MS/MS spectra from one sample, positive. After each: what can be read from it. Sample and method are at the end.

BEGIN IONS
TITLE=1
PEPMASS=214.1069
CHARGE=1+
57.0701 11 C4H9+
85.0646 7 C5H9O+
86.0962 7 C5H12N+
149.9400 4
151.0725 7
155.0700 3
172.0964 100 C8H14NO3+ (C2H2O lost)
173.0999 4
214.1070 20 C10H16NO4+ precursor
END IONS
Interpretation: C10H16NO4+; most likely C10H15NO4 as [M+H]+. No structure assigned. Retention time: 155 s.

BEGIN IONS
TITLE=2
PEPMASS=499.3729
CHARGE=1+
84.0807 7 C5H10N+
102.0911 73 C5H12NO+
116.1067 93 C6H14NO+
123.1164 17 C9H15+
128.1067 4 C7H14NO+
142.1227 5 C8H16NO+
184.1690 6 C11H22NO+
302.1960 9 C15H28NO5+
316.2112 5 C16H30NO5+
499.3727 100 C27H51N2O6+ precursor
END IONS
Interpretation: C27H51N2O6+; most likely C27H50N2O6 as [M+H]+. No structure assigned. Retention time: 156 s.

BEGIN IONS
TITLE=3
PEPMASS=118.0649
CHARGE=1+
53.0388 10 C4H5+ (C4H3N lost)
57.0701 7
58.0653 7
59.0731 6
60.0446 12
72.0807 26
91.0541 100 C7H7+ (HCN lost)
95.0490 20
100.0755 6
118.0649 58 C8H8N+ precursor
END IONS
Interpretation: The ion is C8H8N+. Retention time: 157 s.

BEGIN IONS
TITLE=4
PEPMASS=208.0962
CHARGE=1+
55.0544 30 C4H7+
101.0595 63 C5H9O2+
108.0441 100 C6H6NO+
120.0805 37 C8H10N+ (C3H4O3 lost)
122.0597 33 C7H8NO+ (C4H6O2 lost)
137.0594 23 C8H9O2+ (C3H5NO lost)
150.0909 20 C9H12NO+ (C2H2O2 lost)
162.0909 21 C10H12NO+ (CH2O2 lost)
180.1014 60 C10H14NO2+ (CO lost)
208.0960 38 C11H14NO3+ precursor
END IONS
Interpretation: The ion is C11H14NO3+. Retention time: 161 s.

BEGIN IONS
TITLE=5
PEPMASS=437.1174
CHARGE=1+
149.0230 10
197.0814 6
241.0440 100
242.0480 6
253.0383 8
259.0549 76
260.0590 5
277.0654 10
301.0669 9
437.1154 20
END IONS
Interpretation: Unassigned. Retention time: 162 s.

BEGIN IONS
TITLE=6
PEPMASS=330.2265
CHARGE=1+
76.0755 11 C3H10NO+
81.0697 7 C6H9+
84.0806 4 C5H10N+
115.0387 5 C5H7O3+
116.1067 100 C6H14NO+
117.1100 4
123.1165 27 C9H15+
142.1223 4 C8H16NO+
330.2265 49 C17H32NO5+ precursor
END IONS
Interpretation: C17H32NO5+; most likely C17H31NO5 as [M+H]+. No structure assigned. Likely class: Fatty Acyls. Retention time: 163 s.
Ranked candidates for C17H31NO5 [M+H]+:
  COCCN1C(C)(C)CC(OC(=O)CCCC(=O)O)CC1(C)C (in silico) 0.09
  COCCN1C(C)(C)CC(OC(=O)CCC(=O)OC)CC1(C)C (in silico) 0.06
  something else 0.85

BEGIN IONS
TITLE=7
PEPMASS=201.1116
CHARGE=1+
79.0541 30 C6H7+
93.0697 28 C7H9+
109.1010 20 C8H13+ (C2H4O4 lost)
119.0853 28 C9H11+ (CH6O4 lost)
121.1009 21
137.0958 32 C9H13O+ (CH2O2 + H2O lost)
147.0801 25 C10H11O+ (3 H2O lost)
165.0907 100 C10H13O2+ (2 H2O lost)
183.1014 70 C10H15O3+ (H2O lost)
201.1117 59 C10H17O4+ precursor
END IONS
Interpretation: The ion is C10H17O4+. Retention time: 163 s.

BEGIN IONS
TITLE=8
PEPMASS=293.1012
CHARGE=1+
171.1249 5
201.0903 7
213.0910 5 C14H13O2+ (CH4O4 lost)
229.0858 24 C14H13O3+ (CH2O2 + H2O lost)
239.0693 6 C15H11O3+ (3 H2O lost)
257.0803 100 C15H13O4+ (2 H2O lost)
258.0836 8
269.0097 10
275.0909 36 C15H15O5+ (H2O lost)
293.1022 7 C15H17O6+ precursor
END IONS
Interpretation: C15H16O6, [M+H]+: Altenuene or an isomer (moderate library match). COc1cc(O)c2c(c1)C1=CC(O)C(O)CC1(C)OC2=O. Compound class: Organoheterocyclic compounds / Benzopyrans. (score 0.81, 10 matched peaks). Retention time: 164 s.

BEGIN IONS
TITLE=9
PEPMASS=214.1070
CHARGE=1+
57.0700 11 C4H9+
85.0646 7 C5H9O+
86.0962 8 C5H12N+
151.0726 5
153.0436 8
155.0698 4 C8H11O3+ (C2H5NO lost)
162.0490 10
172.0964 100 C8H14NO3+ (C2H2O lost)
173.0999 5
214.1069 22 C10H16NO4+ precursor
END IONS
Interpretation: The ion is C10H16NO4+. Retention time: 167 s.

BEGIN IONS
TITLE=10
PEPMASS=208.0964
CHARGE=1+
120.0805 100 C8H10N+ phenylalanine immonium
121.0839 4
162.0909 19 C10H12NO+ (CH2O2 lost)
166.0858 39 C9H12NO2+ (C2H2O lost)
END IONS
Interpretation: Putatively N-acetylphenylalanine (C11H13NO3, [M+H]+): CC(=O)NC(Cc1ccccc1)C(=O)O. Retention time: 171 s.

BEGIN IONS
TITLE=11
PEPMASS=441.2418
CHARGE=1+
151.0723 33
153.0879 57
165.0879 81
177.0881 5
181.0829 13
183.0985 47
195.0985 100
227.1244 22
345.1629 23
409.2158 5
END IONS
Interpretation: Unassigned. Retention time: 174 s.

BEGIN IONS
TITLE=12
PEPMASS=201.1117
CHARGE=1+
79.0541 29 C6H7+
93.0697 27 C7H9+
109.1010 19 C8H13+ (C2H4O4 lost)
119.0853 28 C9H11+ (CH6O4 lost)
121.1009 23
137.0958 30 C9H13O+ (CH2O2 + H2O lost)
147.0802 28 C10H11O+ (3 H2O lost)
165.0907 100 C10H13O2+ (2 H2O lost)
183.1014 79 C10H15O3+ (H2O lost)
201.1118 55 C10H17O4+ precursor
END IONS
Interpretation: The ion is C10H17O4+. Retention time: 174 s.

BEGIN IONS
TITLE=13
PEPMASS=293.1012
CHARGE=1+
201.0903 6
213.0908 4 C14H13O2+ (CH4O4 lost)
229.0859 22 C14H13O3+ (CH2O2 + H2O lost)
231.1007 4 C14H15O3+ (CH2O3 lost)
239.0695 6 C15H11O3+ (3 H2O lost)
252.0598 6
257.0803 100 C15H13O4+ (2 H2O lost)
258.0837 8
275.0908 38 C15H15O5+ (H2O lost)
293.1018 10 C15H17O6+ precursor
END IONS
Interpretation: Level 3: C15H16O6 | [M+H]+ | Altenuene or isomer | C12=CC(O)C(O)CC1(C)OC(=O)c1c(O)cc(OC)cc12. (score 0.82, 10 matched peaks). Retention time: 177 s.

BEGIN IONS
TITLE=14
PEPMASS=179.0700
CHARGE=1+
56.9650 10
95.0489 9 C6H7O+ (C4H4O2 lost)
105.0697 7 C8H9+ (C2H2O3 lost)
119.0489 11 C8H7O+ (C2H4O2 lost)
120.0443 6
133.0646 20 C9H9O+ (CH2O2 lost)
150.0910 7
161.0593 100 C10H9O2+ (H2O lost)
162.0632 8
179.0694 30 C10H11O3+ precursor
END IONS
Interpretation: C10H11O3+; most likely C10H10O3 as [M+H]+. No structure assigned. Retention time: 177 s.

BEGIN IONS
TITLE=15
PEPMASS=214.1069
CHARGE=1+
57.0701 10 C4H9+
85.0646 6 C5H9O+
86.0962 6 C5H12N+
151.0724 5
155.0700 4 C8H11O3+ (C2H5NO lost)
172.0964 100 C8H14NO3+ (C2H2O lost)
173.0998 4
195.0909 13
196.0956 6
214.1067 23 C10H16NO4+ precursor
END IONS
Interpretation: The ion is C10H16NO4+. Retention time: 178 s.

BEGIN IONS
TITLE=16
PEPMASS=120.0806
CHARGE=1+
65.0386 27 C5H5+ (C3H5N lost)
79.0541 8 C6H7+ (C2H3N lost)
91.0540 23 C7H7+ (CH3N lost)
92.0492 86 C6H6N+ (C2H4 lost)
93.0334 5
93.0526 4
93.0697 25 C7H9+ (HCN lost)
103.0540 20 C8H7+ (NH3 lost)
110.0600 3
120.0805 100 C8H10N+ precursor
END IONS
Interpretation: The ion is C8H10N+. Retention time: 181 s.

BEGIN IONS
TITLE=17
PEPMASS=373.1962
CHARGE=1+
72.0807 19 C4H10N+
84.0806 17 C5H10N+
146.0808 15 C6H12NO3+
200.1277 22 C10H18NO3+
218.1382 47 C10H20NO4+
225.1592 40 C12H21N2O2+
246.1330 22 C11H20NO5+
253.1541 38 C13H21N2O3+
345.2011 30 C16H29N2O6+ (CO lost)
373.1957 100 C17H29N2O7+ precursor
END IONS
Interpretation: C17H29N2O7+; most likely C17H28N2O7 as [M+H]+. No structure assigned. Retention time: 184 s.

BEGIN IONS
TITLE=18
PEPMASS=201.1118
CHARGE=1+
79.0541 31 C6H7+
93.0697 27 C7H9+
109.1010 21 C8H13+ (C2H4O4 lost)
119.0853 26 C9H11+ (CH6O4 lost)
121.1010 21
137.0958 34 C9H13O+ (CH2O2 + H2O lost)
147.0802 25 C10H11O+ (3 H2O lost)
165.0907 100 C10H13O2+ (2 H2O lost)
183.1015 70 C10H15O3+ (H2O lost)
201.1121 85 C10H17O4+ precursor
END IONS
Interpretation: The ion is C10H17O4+. Retention time: 185 s.

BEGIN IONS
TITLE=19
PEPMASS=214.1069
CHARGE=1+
57.0701 11 C4H9+
85.0646 6 C5H9O+
86.0962 7 C5H12N+
95.0853 4
149.9402 4
151.0728 5
155.0699 4 C8H11O3+ (C2H5NO lost)
172.0965 100 C8H14NO3+ (C2H2O lost)
173.0999 4
214.1071 21 C10H16NO4+ precursor
END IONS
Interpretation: The ion is C10H16NO4+. Retention time: 189 s.

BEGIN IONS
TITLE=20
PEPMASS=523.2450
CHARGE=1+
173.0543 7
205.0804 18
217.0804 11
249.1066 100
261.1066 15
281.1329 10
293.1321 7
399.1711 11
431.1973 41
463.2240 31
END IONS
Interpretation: Unassigned. Retention time: 192 s.

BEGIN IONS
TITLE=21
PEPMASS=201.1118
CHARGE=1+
79.0541 27 C6H7+
93.0697 29 C7H9+
109.1010 17 C8H13+ (C2H4O4 lost)
119.0853 27 C9H11+ (CH6O4 lost)
121.1010 22
137.0959 29 C9H13O+ (CH2O2 + H2O lost)
147.0801 28 C10H11O+ (3 H2O lost)
165.0907 100 C10H13O2+ (2 H2O lost)
183.1014 64 C10H15O3+ (H2O lost)
201.1123 54 C10H17O4+ precursor
END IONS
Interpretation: The ion is C10H17O4+. Retention time: 196 s.

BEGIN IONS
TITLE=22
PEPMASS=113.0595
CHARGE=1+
67.0542 5 C5H7+ (CH2O2 lost)
68.0495 3
69.0334 62 C4H5O+ (C2H4O lost)
69.0698 5 C5H9+ (CO2 lost)
70.0287 4
72.9370 4
79.0541 7
95.0489 3 C6H7O+ (H2O lost)
96.0806 11
113.0594 100 C6H9O2+ precursor
END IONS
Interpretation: The ion is C6H9O2+. Retention time: 198 s.
Ranked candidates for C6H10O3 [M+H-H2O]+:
  (Hydroxyethyl)methacrylate, C=C(C)C(=O)OCCO 0.39
  something else 0.61

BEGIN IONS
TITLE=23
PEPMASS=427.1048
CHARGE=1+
113.0053 57 C5H5OS+
123.0438 79 C7H7O2+
123.0801 55 C8H11O+
167.0340 55 C8H7O4+
169.0491 78 C8H9O4+
213.0575 54 C10H13O3S+
231.0679 48 C10H15O4S+
233.0440 75 C12H9O5+
259.0630 62 C11H15O5S+
427.1064 100 C19H23O9S+ precursor
END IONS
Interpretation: The ion is C19H23O9S+. Retention time: 202 s.

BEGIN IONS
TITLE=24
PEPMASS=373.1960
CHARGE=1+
72.0807 7 C4H10N+
84.0806 8 C5H10N+
200.1277 8 C10H18NO3+
218.1382 12 C10H20NO4+
225.1592 19 C12H21N2O2+
228.1225 6 C11H18NO4+
246.1330 11 C11H20NO5+
253.1540 12 C13H21N2O3+
345.2010 24 C16H29N2O6+ (CO lost)
373.1957 100 C17H29N2O7+ precursor
END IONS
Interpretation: C17H29N2O7+; most likely C17H28N2O7 as [M+H]+. No structure assigned. Retention time: 205 s.

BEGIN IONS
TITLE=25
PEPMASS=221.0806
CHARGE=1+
69.0335 24 C4H5O+
111.0439 41 C6H7O2+
133.0645 7 C9H9O+ (C3H4O3 lost)
162.0905 7
175.0746 10 C11H11O2+ (CH2O2 lost)
177.0542 9 C10H9O3+ (C2H4O lost)
181.0855 30
193.0854 10 C11H13O3+ (CO lost)
204.1015 9
221.0802 100 C12H13O4+ precursor
END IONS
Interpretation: The ion is C12H13O4+. Retention time: 206 s.

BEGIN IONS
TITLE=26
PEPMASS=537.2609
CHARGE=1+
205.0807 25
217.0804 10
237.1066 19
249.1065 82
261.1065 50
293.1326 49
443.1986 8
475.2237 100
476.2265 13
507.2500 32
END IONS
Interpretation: No annotation. Retention time: 207 s.

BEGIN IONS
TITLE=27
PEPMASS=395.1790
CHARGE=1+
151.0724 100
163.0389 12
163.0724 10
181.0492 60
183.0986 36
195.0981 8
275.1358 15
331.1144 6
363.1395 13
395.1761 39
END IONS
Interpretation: No confident match or formula. Retention time: 207 s.

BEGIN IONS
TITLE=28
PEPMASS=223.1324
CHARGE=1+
109.0646 27 C7H9O+
113.9634 25
137.0594 19 C8H9O2+ (C5H10O lost)
141.9583 28
149.0231 19
159.9688 44
181.0854 24 C10H13O3+ (C3H6 lost)
183.1012 100 C10H15O3+ (C3H4 lost)
205.0853 23
223.1303 23 C13H19O3+ precursor
END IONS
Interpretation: The ion is C13H19O3+. Retention time: 207 s.
Ranked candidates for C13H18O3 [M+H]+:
  CC(=O)OC1CCCC2=CC(=O)CCC21C 0.09
  Methyl 3-epi-4,5-didehydrojasmonate, CCC=CCC1C(=O)C=CC1CC(=O)OC 0.05
  something else 0.86

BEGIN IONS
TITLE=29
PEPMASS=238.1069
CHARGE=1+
122.0597 6 C7H8NO+
153.0907 8 C9H13O2+ (C3H3NO2 lost)
164.1066 17 C10H14NO+ (C2H2O3 lost)
166.0858 8 C9H12NO2+ (C3H4O2 lost)
181.0854 6 C10H13O3+ (C2H3NO lost)
192.1014 100 C11H14NO2+ (CH2O2 lost)
193.1055 6
197.0806 11 C10H13O4+ (C2H3N lost)
198.1120 95
238.1065 12 C12H16NO4+ precursor
END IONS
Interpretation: C12H16NO4+; most likely C12H15NO4 as [M+H]+. No structure assigned. Retention time: 210 s.

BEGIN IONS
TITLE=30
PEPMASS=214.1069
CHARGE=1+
57.0700 11 C4H9+
85.0646 7 C5H9O+
86.0962 6 C5H12N+
149.9400 4
155.0701 4 C8H11O3+ (C2H5NO lost)
172.0964 100 C8H14NO3+ (C2H2O lost)
173.0999 5
214.1070 20 C10H16NO4+ precursor
END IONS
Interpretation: The ion is C10H16NO4+. Retention time: 211 s.

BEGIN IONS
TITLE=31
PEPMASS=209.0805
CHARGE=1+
69.0334 16 C4H5O+
84.9595 26
123.0437 17 C7H7O2+ (C4H6O2 lost)
139.0751 12 C8H11O2+ (C3H2O2 lost)
143.9965 11
163.0748 26 C10H11O2+ (CH2O2 lost)
167.0699 17 C9H11O3+ (C2H2O lost)
185.9872 13
191.0698 77 C11H11O3+ (H2O lost)
209.0804 100 C11H13O4+ precursor
END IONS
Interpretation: The ion is C11H13O4+. Retention time: 214 s.

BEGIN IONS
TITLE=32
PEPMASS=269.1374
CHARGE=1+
113.0594 16 C6H9O2+
147.0800 13 C10H11O+
165.0905 14 C10H13O2+
181.0854 18 C10H13O3+ (C4H8O2 lost)
207.1010 23 C12H15O3+ (C2H6O2 lost)
209.1167 38 C12H17O3+ (C2H4O2 lost)
224.1036 20 C12H16O4+•
225.1115 37 C12H17O4+ (C2H4O lost)
251.1272 22 C14H19O4+ (H2O lost)
269.1375 100 C14H21O5+ precursor
END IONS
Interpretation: The ion is C14H21O5+. Retention time: 216 s.

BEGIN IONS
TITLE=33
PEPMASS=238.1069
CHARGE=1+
122.0598 12 C7H8NO+
146.0960 7 C10H12N+ (C2H4O4 lost)
148.1117 6 C10H14N+ (C2H2O4 lost)
153.0906 9 C9H13O2+ (C3H3NO2 lost)
164.1066 38 C10H14NO+ (C2H2O3 lost)
192.1014 15 C11H14NO2+ (CH2O2 lost)
197.0804 9 C10H13O4+ (C2H3N lost)
198.1120 100
210.1120 11 C11H16NO3+ (CO lost)
238.1067 15 C12H16NO4+ precursor
END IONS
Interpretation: The ion is C12H16NO4+. Retention time: 220 s.
Ranked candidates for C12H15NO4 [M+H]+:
  CC1OC(=O)C(n2c(C=O)ccc2CO)C1C 0.10
  something else 0.90

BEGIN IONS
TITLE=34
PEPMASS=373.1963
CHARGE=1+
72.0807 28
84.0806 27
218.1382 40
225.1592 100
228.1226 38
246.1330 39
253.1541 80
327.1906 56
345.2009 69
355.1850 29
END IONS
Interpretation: Unassigned. Retention time: 221 s.

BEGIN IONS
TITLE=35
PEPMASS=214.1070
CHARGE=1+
57.0701 12 C4H9+
85.0646 7 C5H9O+
86.0962 5 C5H12N+
155.0700 4 C8H11O3+ (C2H5NO lost)
159.0487 3
172.0964 100 C8H14NO3+ (C2H2O lost)
173.0997 5
214.1069 21 C10H16NO4+ precursor
END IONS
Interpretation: The ion is C10H16NO4+. Retention time: 222 s.

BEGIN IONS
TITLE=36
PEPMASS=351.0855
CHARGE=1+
287.0695 9 C19H11O3+ (CH2O2 + H2O lost)
304.0721 15 C19H12O4+•
305.0794 11 C19H13O4+ (CH2O2 lost)
315.0644 15 C20H11O4+ (2 H2O lost)
316.0704 4
333.0748 100 C20H13O5+ (H2O lost)
334.0782 14
351.0853 46 C20H15O6+ precursor
END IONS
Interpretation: C20H15O6+; most likely C20H14O6 as [M+H]+. No structure assigned. Retention time: 224 s.
Ranked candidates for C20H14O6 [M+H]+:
  4,7,8,9,10-pentahydroxy-8,9-dihydro-7H-perylen-3-one, O=C1C=Cc2c3ccc(O)c4c3c(c3ccc(O)c1c23)C(O)C(O)C4O 0.23
  Stemphyltoxin II, O=C1CCC2(O)c3c(ccc(O)c31)-c1ccc(O)c3c1C2C1OC1C3=O 0.20
  Alteichin, O=C1CC(O)C2c3c(ccc(O)c31)-c1ccc(O)c3c1C2(O)C=CC3=O 0.16
  something else 0.41

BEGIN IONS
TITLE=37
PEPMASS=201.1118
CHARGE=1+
79.0541 29 C6H7+
93.0697 30 C7H9+
109.1010 23 C8H13+ (C2H4O4 lost)
119.0853 28 C9H11+ (CH6O4 lost)
121.1010 23
137.0958 32 C9H13O+ (CH2O2 + H2O lost)
147.0801 28 C10H11O+ (3 H2O lost)
165.0907 100 C10H13O2+ (2 H2O lost)
183.1015 65 C10H15O3+ (H2O lost)
201.1118 61 C10H17O4+ precursor
END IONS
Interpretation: The ion is C10H17O4+. Retention time: 226 s.

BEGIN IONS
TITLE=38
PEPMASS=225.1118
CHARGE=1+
113.0594 37 C6H9O2+
139.0751 16 C8H11O2+ (C4H6O2 lost)
163.0723 27
165.0905 23 C10H13O2+ (C2H4O2 lost)
179.1060 11 C11H15O2+ (CH2O2 lost)
183.1012 51 C10H15O3+ (C2H2O lost)
184.0947 27
185.0704 21
207.1010 20 C12H15O3+ (H2O lost)
225.1116 100 C12H17O4+ precursor
END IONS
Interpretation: The ion is C12H17O4+. Retention time: 228 s.

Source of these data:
Organism: Alternaria
MS platform: Q Exactive
Run details: material: fungal culture extract; extract: ethyl acetate; method: C18 reverse phase, positive ESI, Q Exactive; time: 3 weeks
Project: Chemical and Genetic Fungal Diversity
